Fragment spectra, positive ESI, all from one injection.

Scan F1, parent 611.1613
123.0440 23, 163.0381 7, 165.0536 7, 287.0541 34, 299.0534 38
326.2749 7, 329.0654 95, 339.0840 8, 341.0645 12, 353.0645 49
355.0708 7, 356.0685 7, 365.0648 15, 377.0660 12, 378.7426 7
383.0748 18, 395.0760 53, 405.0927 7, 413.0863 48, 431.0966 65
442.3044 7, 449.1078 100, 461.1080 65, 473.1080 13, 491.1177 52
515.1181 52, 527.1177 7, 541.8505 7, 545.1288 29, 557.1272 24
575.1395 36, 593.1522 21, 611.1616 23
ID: Ion formula C27H31O16+; adduct and structure open. Elutes at 124 s.
Annotated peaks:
- 611.1616 = C27H31O16+ precursor
- 593.1522 = C27H29O15+ loss of H2O
- 575.1395 = C27H27O14+ loss of 2 H2O
- 545.1288 = C26H25O13+ loss of CH6O3
- 527.1177 = C26H23O12+ loss of CH8O4
- 515.1181 = C25H23O12+ loss of C2H8O4
- 491.1177 = C23H23O12+ loss of C4H8O4
- 473.1080 = C23H21O11+ loss of C4H10O5
- 461.1080 = C22H21O11+ loss of C5H10O5
- 449.1078 = C21H21O11+ loss of C6H10O5
- 431.0966 = C21H19O10+ loss of C6H12O6
- 413.0863 = C21H17O9+ loss of C6H14O7
- 329.0654 = C17H13O7+
- 287.0541 = C15H11O6+
- 123.0440 = C7H7O2+

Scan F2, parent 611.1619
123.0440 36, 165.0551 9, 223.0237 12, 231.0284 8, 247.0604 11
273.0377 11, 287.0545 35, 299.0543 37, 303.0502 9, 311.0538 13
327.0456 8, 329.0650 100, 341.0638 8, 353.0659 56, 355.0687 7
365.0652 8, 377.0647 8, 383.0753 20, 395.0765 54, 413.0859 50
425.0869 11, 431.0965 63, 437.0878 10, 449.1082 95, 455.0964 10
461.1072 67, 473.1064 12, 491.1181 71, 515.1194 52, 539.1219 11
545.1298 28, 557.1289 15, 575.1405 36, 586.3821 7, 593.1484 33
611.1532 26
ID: Ion formula C27H31O16+; adduct and structure open. Elutes at 120 s.
Annotated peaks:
- 593.1484 = C27H29O15+ loss of H2O
- 575.1405 = C27H27O14+ loss of 2 H2O
- 557.1289 = C27H25O13+ loss of 3 H2O
- 545.1298 = C26H25O13+ loss of CH6O3
- 539.1219 = C27H23O12+ loss of H8O4
- 515.1194 = C25H23O12+ loss of C2H8O4
- 491.1181 = C23H23O12+ loss of C4H8O4
- 473.1064 = C23H21O11+ loss of C4H10O5
- 461.1072 = C22H21O11+ loss of C5H10O5
- 449.1082 = C21H21O11+ loss of C6H10O5
- 431.0965 = C21H19O10+ loss of C6H12O6
- 413.0859 = C21H17O9+ loss of C6H14O7
- 383.0753 = C20H15O8+
- 353.0659 = C19H13O7+
- 329.0650 = C17H13O7+
- 303.0502 = C15H11O7+
- 299.0543 = C16H11O6+
- 287.0545 = C15H11O6+
- 247.0604 = C13H11O5+
- 231.0284 = C12H7O5+
- 223.0237 = C10H7O6+
- 165.0551 = C9H9O3+
- 123.0440 = C7H7O2+

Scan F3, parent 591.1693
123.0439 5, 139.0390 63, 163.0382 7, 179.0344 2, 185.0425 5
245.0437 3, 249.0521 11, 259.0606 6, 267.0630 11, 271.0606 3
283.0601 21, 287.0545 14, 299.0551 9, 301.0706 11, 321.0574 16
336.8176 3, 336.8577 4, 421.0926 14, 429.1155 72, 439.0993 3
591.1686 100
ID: Ion C26H32NaO14+, likely [M+Na]+ of C26H32O14; structure open. Elutes at 173 s.
Annotated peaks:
- 591.1686 = C26H32NaO14+ precursor
- 439.0993 = C21H20NaO9+ loss of C5H12O5
- 429.1155 = C20H22NaO9+ loss of C6H10O5
- 421.0926 = C23H17O8+ loss of C3H15NaO6
- 321.0574 = C13H14NaO8+
- 301.0706 = C16H13O6+
- 299.0551 = C16H11O6+
- 283.0601 = C16H11O5+
- 271.0606 = C15H11O5+
- 267.0630 = C14H12NaO4+
- 259.0606 = C14H11O5+
- 249.0521 = C14H10NaO3+
- 185.0425 = C6H10NaO5+
- 139.0390 = C7H7O3+
- 123.0439 = C7H7O2+
Chance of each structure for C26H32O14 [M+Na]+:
- O=C(OCc1ccccc1)c1c(OC2OC(CO)C(O)C(O)C2O)cccc1OC1OC(CO)C(O)C(O)C1O (13%)
- O=C(OCc1ccccc1)c1cccc(OC2OC(CO)C(O)C(O)C2O)c1OC1OC(CO)C(O)C(O)C1O (4%)
- something else (83%)

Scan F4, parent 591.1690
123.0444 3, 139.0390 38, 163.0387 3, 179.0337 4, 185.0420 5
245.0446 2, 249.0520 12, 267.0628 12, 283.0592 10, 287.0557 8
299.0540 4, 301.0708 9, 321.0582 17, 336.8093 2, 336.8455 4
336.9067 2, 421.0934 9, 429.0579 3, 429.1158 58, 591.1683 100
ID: Ion C26H32NaO14+, likely [M+Na]+ of C26H32O14; structure open. Class: Organooxygen compounds. Elutes at 172 s.
Annotated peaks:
- 591.1683 = C26H32NaO14+ precursor
- 429.1158 = C20H22NaO9+ loss of C6H10O5
- 421.0934 = C23H17O8+ loss of C3H15NaO6
- 321.0582 = C13H14NaO8+
- 301.0708 = C16H13O6+
- 299.0540 = C14H12NaO6+
- 287.0557 = C15H11O6+
- 283.0592 = C14H12NaO5+
- 267.0628 = C14H12NaO4+
- 249.0520 = C14H10NaO3+
- 185.0420 = C6H10NaO5+
- 179.0337 = C9H7O4+
- 163.0387 = C9H7O3+
- 139.0390 = C7H7O3+
- 123.0444 = C7H7O2+
Chance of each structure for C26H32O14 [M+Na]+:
- O=C(OCc1ccccc1)c1c(OC2OC(CO)C(O)C(O)C2O)cccc1OC1OC(CO)C(O)C(O)C1O (13%)
- O=C(OCc1ccccc1)c1cccc(OC2OC(CO)C(O)C(O)C2O)c1OC1OC(CO)C(O)C(O)C1O (11%)
- something else (76%)

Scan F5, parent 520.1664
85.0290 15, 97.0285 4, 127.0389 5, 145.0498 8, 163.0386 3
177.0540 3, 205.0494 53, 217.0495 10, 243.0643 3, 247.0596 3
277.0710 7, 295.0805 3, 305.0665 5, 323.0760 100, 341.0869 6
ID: Ion C21H30NO14+, likely [M+NH4]+ of C21H26O14; structure open. Elutes at 176 s.
Annotated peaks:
- 341.0869 = C15H17O9+ loss of C6H13NO5
- 323.0760 = C15H15O8+ loss of C6H15NO6
- 277.0710 = C14H13O6+
- 217.0495 = C12H9O4+
- 205.0494 = C11H9O4+
- 145.0498 = C6H9O4+
- 127.0389 = C6H7O3+
- 85.0290 = C4H5O2+

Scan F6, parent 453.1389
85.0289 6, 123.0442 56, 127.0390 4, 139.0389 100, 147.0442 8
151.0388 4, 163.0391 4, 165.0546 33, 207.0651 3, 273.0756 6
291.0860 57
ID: Ion C21H25O11+, likely [M+H]+ of C21H24O11; structure open. Class: Flavonoids. Elutes at 176 s.
Annotated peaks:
- 291.0860 = C15H15O6+ loss of C6H10O5
- 273.0756 = C15H13O5+ loss of C6H12O6
- 165.0546 = C9H9O3+
- 147.0442 = C9H7O2+
- 139.0389 = C7H7O3+
- 123.0442 = C7H7O2+
- 85.0289 = C4H5O2+
Chance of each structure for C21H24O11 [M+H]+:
- Catechin 7-O-glucopyranoside, OCC1OC(Oc2cc(O)c3c(c2)OC(c2ccc(O)c(O)c2)C(O)C3)C(O)C(O)C1O (50%)
- Catechin-5-O-glucoside, OCC1OC(Oc2cc(O)cc3c2CC(O)C(c2ccc(O)c(O)c2)O3)C(O)C(O)C1O (17%)
- Catechin 4'-O-glucopyranoside, OCC1OC(Oc2ccc(C3Oc4cc(O)cc(O)c4CC3O)cc2O)C(O)C(O)C1O (7%)
- Catechin 3'-glucoside, OCC1OC(Oc2cc(C3Oc4cc(O)cc(O)c4CC3O)ccc2O)C(O)C(O)C1O (5%)
- something else (21%)

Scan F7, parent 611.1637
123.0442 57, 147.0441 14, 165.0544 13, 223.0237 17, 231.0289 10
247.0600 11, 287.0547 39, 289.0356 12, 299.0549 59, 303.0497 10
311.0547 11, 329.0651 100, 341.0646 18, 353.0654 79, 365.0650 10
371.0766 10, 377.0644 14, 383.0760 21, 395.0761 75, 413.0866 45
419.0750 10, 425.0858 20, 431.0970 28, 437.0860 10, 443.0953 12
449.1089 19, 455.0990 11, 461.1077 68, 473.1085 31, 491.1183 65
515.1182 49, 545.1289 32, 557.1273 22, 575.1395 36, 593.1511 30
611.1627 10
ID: Ion formula C27H31O16+; adduct and structure open. Elutes at 116 s.
Annotated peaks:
- 611.1627 = C27H31O16+ precursor
- 593.1511 = C27H29O15+ loss of H2O
- 575.1395 = C27H27O14+ loss of 2 H2O
- 557.1273 = C27H25O13+ loss of 3 H2O
- 545.1289 = C26H25O13+ loss of CH6O3
- 515.1182 = C25H23O12+ loss of C2H8O4
- 491.1183 = C23H23O12+ loss of C4H8O4
- 473.1085 = C23H21O11+ loss of C4H10O5
- 461.1077 = C22H21O11+ loss of C5H10O5
- 449.1089 = C21H21O11+ loss of C6H10O5
- 431.0970 = C21H19O10+ loss of C6H12O6
- 413.0866 = C21H17O9+ loss of C6H14O7
- 383.0760 = C20H15O8+
- 371.0766 = C19H15O8+
- 353.0654 = C19H13O7+
- 341.0646 = C18H13O7+
- 329.0651 = C17H13O7+
- 311.0547 = C17H11O6+
- 303.0497 = C15H11O7+
- 299.0549 = C16H11O6+
- 289.0356 = C14H9O7+
- 287.0547 = C15H11O6+
- 247.0600 = C13H11O5+
- 231.0289 = C12H7O5+
- 223.0237 = C10H7O6+
- 165.0544 = C9H9O3+
- 147.0441 = C9H7O2+
- 123.0442 = C7H7O2+

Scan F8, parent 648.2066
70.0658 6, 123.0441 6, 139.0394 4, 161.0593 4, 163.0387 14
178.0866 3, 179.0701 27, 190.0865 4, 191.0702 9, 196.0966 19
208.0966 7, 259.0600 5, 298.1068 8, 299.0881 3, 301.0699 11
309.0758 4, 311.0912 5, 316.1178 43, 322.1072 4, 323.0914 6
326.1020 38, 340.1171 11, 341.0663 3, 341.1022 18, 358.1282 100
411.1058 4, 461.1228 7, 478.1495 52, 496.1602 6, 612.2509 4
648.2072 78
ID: Ion C34H34NO12+, likely [M+H]+ of C34H33NO12; structure open. Elutes at 116 s.
Annotated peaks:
- 648.2072 = C34H34NO12+ precursor
- 496.1602 = C26H26NO9+ loss of C8H8O3
- 478.1495 = C26H24NO8+ loss of C8H10O4
- 461.1228 = C26H21O8+ loss of C8H13NO4
- 358.1282 = C19H20NO6+
- 341.1022 = C19H17O6+
- 340.1171 = C19H18NO5+
- 326.1020 = C18H16NO5+
- 323.0914 = C19H15O5+
- 322.1072 = C19H16NO4+
- 316.1178 = C17H18NO5+
- 311.0912 = C18H15O5+
- 301.0699 = C16H13O6+
- 298.1068 = C17H16NO4+
- 259.0600 = C14H11O5+
- 208.0966 = C11H14NO3+
- 196.0966 = C10H14NO3+
- 191.0702 = C11H11O3+
- 179.0701 = C10H11O3+
- 163.0387 = C9H7O3+
- 139.0394 = C7H7O3+
- 123.0441 = C7H7O2+
- 70.0658 = C4H8N+

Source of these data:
Organism: Gleditsia triacanthos
Instrument: Orbitrap Fusion
Setting: botanical garden, adult live plants
Title: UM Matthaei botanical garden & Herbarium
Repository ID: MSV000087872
